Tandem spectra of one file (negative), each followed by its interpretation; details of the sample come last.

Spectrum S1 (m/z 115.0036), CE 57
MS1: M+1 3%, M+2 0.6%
115.0033	8	precursor
71.0138	100	C3H3O2-
Result: Ion C4H3O4-, likely [M-H]- of C4H4O4; structure open. It comes off at 83 s.
Possible structures for C4H4O4 [M-H]- (probability): Fumaric acid, O=C(O)C=CC(=O)O 0.22; 3,4-dioxobutanoic acid, O=CC(=O)CC(=O)O 0.05; none of these 0.73

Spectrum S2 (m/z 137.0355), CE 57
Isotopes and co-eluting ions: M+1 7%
137.0355	15	precursor
93.0458	100	C5H5N2-
66.0348	6	C4H4N-
Result: Ion C6H5N2O2-, likely [M-H]- of C6H6N2O2; structure open. It comes off at 103 s.
Possible structures for C6H6N2O2 [M-H]- (probability): Urocanic acid, O=C(O)C=Cc1cnc[nH]1 0.22; 2-aminonicotinic acid, Nc1ncccc1C(=O)O 0.06; 2-(2H-pyrimidin-5-ylidene)acetic acid, O=C(O)C=C1C=NCN=C1 0.05; 1H-1,4-diazepine-2-carboxylic acid, O=C(O)C1=CN=CC=CN1 0.04; none of these 0.63

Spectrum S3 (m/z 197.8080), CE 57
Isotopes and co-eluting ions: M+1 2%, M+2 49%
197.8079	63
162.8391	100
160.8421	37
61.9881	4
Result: No annotation. It comes off at 148 s.

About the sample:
Mass spectrometer: Thermo Q Exactive HF hybrid Orbitrap
Study design: Human A549 lung cells were infected with the obligate intracellular bacterium Rickettsia parkeri or mock-infected, and analysed by metabolomics and lipidomics after 4 days. The aim was to find host metabolic pathways depleted in infected cells that match pathways predicted to be lost in Rickettsiaceae.
Run type: blank
Study: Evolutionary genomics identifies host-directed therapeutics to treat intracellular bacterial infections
